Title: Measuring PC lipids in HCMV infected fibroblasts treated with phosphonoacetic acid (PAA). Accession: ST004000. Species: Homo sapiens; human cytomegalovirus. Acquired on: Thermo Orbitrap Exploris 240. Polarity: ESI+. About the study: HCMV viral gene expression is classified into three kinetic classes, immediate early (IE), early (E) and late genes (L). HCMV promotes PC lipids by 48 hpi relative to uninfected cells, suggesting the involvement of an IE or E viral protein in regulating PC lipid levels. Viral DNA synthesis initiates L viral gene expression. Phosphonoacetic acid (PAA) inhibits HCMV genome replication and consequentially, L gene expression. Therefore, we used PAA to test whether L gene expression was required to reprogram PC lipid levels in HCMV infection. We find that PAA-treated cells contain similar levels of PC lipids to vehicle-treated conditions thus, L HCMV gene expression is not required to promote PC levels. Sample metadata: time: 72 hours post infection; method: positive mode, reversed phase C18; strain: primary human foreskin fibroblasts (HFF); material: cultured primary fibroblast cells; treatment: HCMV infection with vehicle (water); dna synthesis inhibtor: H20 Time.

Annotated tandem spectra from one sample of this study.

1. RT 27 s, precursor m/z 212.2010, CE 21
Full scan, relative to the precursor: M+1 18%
132.1245	4
140.1434	24	C9H18N+ loss of C4H8O
147.1252	4
152.1437	7	C10H18N+ loss of C3H8O
154.1592	5	C10H20N+ loss of C3H6O
203.0850	21
212.2009	100	C13H26NO+ (precursor)
Result: Ion formula C13H26NO+; adduct and structure open. Estimated probability 0.99.

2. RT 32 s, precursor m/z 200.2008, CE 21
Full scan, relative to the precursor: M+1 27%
49.0099	2
50.9416	2
58.0708	2
74.0963	3	C4H12N+
125.9054	2
130.0541	2
140.1434	27	C9H18N+ loss of C3H8O
200.2010	100	C12H26NO+ (precursor)
Result: Ion formula C12H26NO+; adduct and structure open. Estimated probability 0.95.

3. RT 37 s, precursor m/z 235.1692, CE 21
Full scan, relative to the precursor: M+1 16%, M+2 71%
57.0699	1	C4H9+
83.9037	1
109.1013	1	C8H13+
130.8393	1
179.1068	2	C11H15O2+ loss of C4H8
219.9365	1
235.1692	100	C15H23O2+ (precursor)
Result: Ion formula C15H23O2+; adduct and structure open. Estimated probability 0.97.
Chance of each structure for C15H22O2 [M+H]+: 3,5-Di-tert-butylsalicylaldehyde, CC(C)(C)c1cc(C=O)c(O)c(C(C)(C)C)c1, p=14%; 3,5-Ditert-butyl-4-hydroxybenzaldehyde, CC(C)(C)c1cc(C=O)cc(C(C)(C)C)c1O, p=6%; butan-2-yl 4-tert-butylbenzoate, CCC(C)OC(=O)c1ccc(C(C)(C)C)cc1, p=5%; 2-methylpropyl 4-butylbenzoate, CCCCc1ccc(C(=O)OCC(C)C)cc1, p=4%; something else, p=71%

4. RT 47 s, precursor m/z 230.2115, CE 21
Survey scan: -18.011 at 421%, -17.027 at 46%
73.0084	28
78.9639	30
118.0613	29
198.1851	96	C12H24NO+ loss of CH4O
202.2176	37
212.2010	100	C13H26NO+ loss of H2O
230.2114	80	C13H28NO2+ (precursor)
Result: Ion formula C13H28NO2+; adduct and structure open. Estimated probability 0.91.

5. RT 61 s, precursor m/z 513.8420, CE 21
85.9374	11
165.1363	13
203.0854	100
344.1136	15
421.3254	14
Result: No annotation.

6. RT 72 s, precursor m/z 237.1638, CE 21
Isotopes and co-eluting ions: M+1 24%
64.0125	2
107.0855	2	C8H11+
122.8433	2
131.0855	44	C10H11+
195.1176	1
211.1439	1
212.0184	1
213.1347	1
222.1402	4
237.1636	100	C18H21+ (precursor)
Result: Ion formula C18H21+; adduct and structure open. Estimated probability 0.99.
Chance of each structure: 1,1-bis(3,5-dimethylphenyl)ethanol, Cc1cc(C)cc(C(C)(O)c2cc(C)cc(C)c2)c1 as [M+H-H2O]+, p=8%; 4-[1-(3,4-dimethylphenyl)ethenyl]-1,2-dimethylbenzene, C=C(c1ccc(C)c(C)c1)c1ccc(C)c(C)c1 as [M+H]+, p=5%; 1-[1-(3,5-dimethylphenyl)ethenyl]-3,5-dimethylbenzene, C=C(c1cc(C)cc(C)c1)c1cc(C)cc(C)c1 as [M+H]+, p=4%; 1,1-bis(2,5-dimethylphenyl)ethanol, Cc1ccc(C)c(C(C)(O)c2cc(C)ccc2C)c1 as [M+H-H2O]+, p=3%; something else, p=80%

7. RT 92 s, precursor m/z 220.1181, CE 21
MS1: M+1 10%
72.9029	2
90.0549	26	C3H8NO2+
113.1518	2
116.0343	3	C4H6NO3+ (*C(=O)NCCC(=O)O)
141.0506	2
153.0175	2
174.1130	2	C8H16NO3+ loss of CH2O2
184.0972	10	C9H14NO3+ loss of 2 H2O
202.1074	22	C9H16NO4+ loss of H2O
220.1179	100	C9H18NO5+ (precursor)
Result: Best structure, with high confidence: pantothenic acid, CC(C)(CO)C(O)C(=O)NCCC(=O)O (C9H17NO5, [M+H]+). Likely class: Organooxygen compounds. Estimated probability 0.91.
Chance of each structure for C9H17NO5 [M+H]+: pantothenic acid, CC(C)(CO)C(O)C(=O)NCCC(=O)O, p=91%; something else, p=9%

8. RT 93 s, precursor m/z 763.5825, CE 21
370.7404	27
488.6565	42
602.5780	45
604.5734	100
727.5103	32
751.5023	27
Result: Unknown.

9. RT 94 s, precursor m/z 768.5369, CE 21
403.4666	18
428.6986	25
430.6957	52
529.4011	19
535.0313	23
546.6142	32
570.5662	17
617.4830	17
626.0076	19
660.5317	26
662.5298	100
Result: No annotation.

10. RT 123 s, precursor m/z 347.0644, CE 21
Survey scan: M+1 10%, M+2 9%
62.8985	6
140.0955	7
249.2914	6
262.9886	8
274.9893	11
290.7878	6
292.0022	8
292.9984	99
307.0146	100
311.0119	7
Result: Unassigned.

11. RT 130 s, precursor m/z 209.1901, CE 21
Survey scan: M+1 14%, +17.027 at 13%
68.0475	1
69.9251	1
83.0855	2	C6H11+
90.0501	1
95.0856	3	C7H11+
107.0855	1	C8H11+
109.1011	1	C8H13+
111.0803	1	C7H11O+ loss of C7H14
121.1016	1	C9H13+ loss of C5H12O
123.1167	1	C9H15+ loss of C5H10O
125.0961	3	C8H13O+ loss of C6H12
135.1169	3	C10H15+ loss of C4H10O
149.1326	1	C11H17+ loss of C3H8O
151.1483	1	C11H19+ loss of C3H6O
153.1275	6	C10H17O+ loss of C4H8
191.1797	1	C14H23+ loss of H2O
201.2236	1
209.1900	100	C14H25O+ (precursor)
Result: Ion formula C14H25O+; adduct and structure open. Estimated probability 1.00.

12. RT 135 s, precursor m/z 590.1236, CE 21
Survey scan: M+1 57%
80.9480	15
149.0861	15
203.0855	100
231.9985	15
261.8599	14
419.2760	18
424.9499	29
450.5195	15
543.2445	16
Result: Unassigned.

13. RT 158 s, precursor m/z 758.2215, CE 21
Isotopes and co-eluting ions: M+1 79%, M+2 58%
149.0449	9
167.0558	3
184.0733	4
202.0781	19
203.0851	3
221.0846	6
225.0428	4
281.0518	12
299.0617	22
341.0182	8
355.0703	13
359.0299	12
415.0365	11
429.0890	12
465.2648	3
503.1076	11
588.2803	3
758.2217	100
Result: No confident match or formula.

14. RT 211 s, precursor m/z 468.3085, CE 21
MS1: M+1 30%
104.1068	20	C5H14NO+
170.9572	5
184.0731	100	C5H15NO4P+
250.1173	5
284.3260	6
383.6648	6
383.7438	6
450.2986	8	C22H45NO6P+ loss of H2O
468.3077	92	C22H47NO7P+ (precursor)
Result: Level 3: LPC 14:0 | C22H46NO7P | [M+H]+.

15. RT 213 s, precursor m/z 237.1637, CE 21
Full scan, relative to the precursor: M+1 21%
64.0154	2
64.9569	2
107.0856	2	C8H11+
129.8414	1
131.0855	36	C10H11+
222.1406	3
237.1636	100	C18H21+ (precursor)
Result: Ion formula C18H21+; adduct and structure open. Estimated probability 0.99.

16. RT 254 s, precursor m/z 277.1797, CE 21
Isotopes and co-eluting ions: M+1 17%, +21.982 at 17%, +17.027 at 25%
57.0699	3	C4H9+
73.9809	3
93.8850	3
139.0878	3
221.1174	8	C13H17O3+ loss of C4H8
232.9607	3
235.1688	9	C15H23O2+ loss of C2H2O
240.8259	3
277.1797	100	C17H25O3+ (precursor)
Result: Ion formula C17H25O3+; adduct and structure open. Estimated probability 0.91.

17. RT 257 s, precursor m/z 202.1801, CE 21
52.9624	12
101.8514	13
112.1121	17	C7H14N+ loss of C4H10O2
170.1541	60	C10H20NO+ loss of CH4O
176.1016	13
184.1696	100	C11H22NO+ loss of H2O
200.0631	18
202.1801	95	C11H24NO2+ (precursor)
Result: Likely formula C11H23NO2 ([M+H]+, ion C11H24NO2+). Estimated probability 0.96.
Chance of each structure for C11H23NO2 [M+H]+: 11-aminoundecanoicacid, NCCCCCCCCCCC(=O)O, p=11%; something else, p=89%

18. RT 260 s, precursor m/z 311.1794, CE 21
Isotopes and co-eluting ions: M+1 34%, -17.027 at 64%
65.0628	10
91.0544	20	C7H7+
105.0698	100	C8H9+
109.1016	8	C8H13+
154.0923	10
167.0862	13	C13H11+
203.0855	38	C16H11+
207.1169	9	C16H15+
233.1330	26	C18H17+ loss of C6H6
311.1794	72	C24H23+ (precursor)
Result: Precursor ion composition C24H23+; no structure assigned.

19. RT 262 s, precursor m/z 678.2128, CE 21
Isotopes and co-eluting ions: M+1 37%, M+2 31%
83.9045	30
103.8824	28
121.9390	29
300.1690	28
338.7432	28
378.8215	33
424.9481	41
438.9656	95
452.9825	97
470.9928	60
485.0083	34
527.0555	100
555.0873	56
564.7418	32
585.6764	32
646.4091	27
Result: Unknown.

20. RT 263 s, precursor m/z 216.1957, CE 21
86.0398	13
184.1697	71	C11H22NO+ loss of CH4O
198.1853	100	C12H24NO+ loss of H2O
216.1959	80	C12H26NO2+ (precursor)
Result: Likely formula C12H25NO2 ([M+H]+, ion C12H26NO2+). Estimated probability 0.93.

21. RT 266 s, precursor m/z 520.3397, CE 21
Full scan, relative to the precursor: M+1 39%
67.0841	5
69.0686	4
104.1070	18	C5H14NO+
129.8295	4
157.9054	4
172.9113	5
175.2250	4
184.0732	90	C5H15NO4P+
201.9045	4
203.0854	30	C16H11+
249.9233	5
363.4016	5
447.0422	5
502.3287	5	C26H49NO6P+ loss of H2O
520.3389	100	C26H51NO7P+ (precursor)
Result: Fragments are those of a lysophosphatidylcholine. Mass fits LPC 18:2, C26H50NO7P, as [M+H]+.

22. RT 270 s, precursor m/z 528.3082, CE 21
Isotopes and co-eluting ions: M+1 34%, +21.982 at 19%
67.0325	2
67.0542	3
80.9478	2
107.0859	3
118.9879	2
121.1005	2
146.1859	2
356.2940	2
387.2894	100	C25H39O3+
388.2937	3
528.3076	50	C27H47NO7P+ (precursor)
Result: Lipid: LPE 22:5 (C27H46NO7P, [M+H]+).

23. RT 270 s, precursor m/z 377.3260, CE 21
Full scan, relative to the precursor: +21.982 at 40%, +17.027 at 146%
57.0700	13	C4H9+
71.0856	19	C5H11+
79.0822	7
85.1013	15	C6H13+
89.0598	28
92.9544	6
133.0861	16
149.0229	6
195.1228	29	C8H19O5+
377.3260	100	C21H45O5+ (precursor)
Result: Ion formula C21H45O5+; adduct and structure open. Likely class: Organooxygen compounds. Estimated probability 1.00.

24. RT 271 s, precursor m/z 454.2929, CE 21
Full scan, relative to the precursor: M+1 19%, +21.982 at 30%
51.9326	5
62.0602	5	C2H8NO+
95.0223	5
104.1237	4
313.2733	100	C19H37O3+
409.0790	4
436.2813	7	C21H43NO6P+ loss of H2O
454.2924	74	C21H45NO7P+ (precursor)
Result: LPE 16:0, C21H44NO7P, [M+H]+; lysophosphatidylethanolamine by its class-specific fragments.

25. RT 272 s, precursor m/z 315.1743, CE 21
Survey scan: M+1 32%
52.9741	1
91.0542	7	C7H7+
117.0698	100	C9H9+
193.1012	3
195.1177	1
301.0596	5
315.1745	26	C23H23O+ (precursor)
Result: Ion formula probably C23H23O+. Estimated probability 0.78.

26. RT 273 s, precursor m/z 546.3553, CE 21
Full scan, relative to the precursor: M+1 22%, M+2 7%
57.9128	1
86.0962	1
104.1069	2
120.8983	1
184.0732	100	C5H15NO4P+
198.8649	1
226.9214	1
323.0489	1
327.1978	1
451.8923	1
459.2461	1
528.3442	2
546.3547	65	C28H53NO7P+ (precursor)
Result: Ion formula C28H53NO7P+; adduct and structure open. Likely class: Glycerophospholipids. Estimated probability 0.99.

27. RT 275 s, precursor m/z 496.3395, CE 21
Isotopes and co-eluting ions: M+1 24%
86.0965	2
104.1069	31	C5H14NO+
184.0732	45	C5H15NO4P+
258.1095	1
313.2732	1
419.2542	1
478.3286	9	C24H49NO6P+ loss of H2O
496.3392	100	C24H51NO7P+ (precursor)
Result: Level 3: LPC 16:0 | C24H50NO7P | [M+H]+. The spectrum gives chain length, not branching or attachment site.

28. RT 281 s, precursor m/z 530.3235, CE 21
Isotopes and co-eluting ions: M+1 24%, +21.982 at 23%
60.0877	1
67.0541	2
81.0700	3
92.8721	1
95.0855	2
105.0697	2
121.1009	2
131.0118	1
389.3049	100	C25H41O3+
390.3086	3
409.4630	1
530.3237	45	C27H49NO7P+ (precursor)
Result: Level 3: LPE 22:4 | C27H48NO7P | [M+H]+.

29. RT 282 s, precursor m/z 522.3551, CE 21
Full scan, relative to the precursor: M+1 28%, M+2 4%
104.1069	13	C5H14NO+
184.0732	100	C5H15NO4P+
504.3443	5	C26H51NO6P+ loss of H2O
522.3549	98	C26H53NO7P+ (precursor)
Result: Ion formula C26H53NO7P+; adduct and structure open. Likely class: Glycerophospholipids. Estimated probability 1.00.
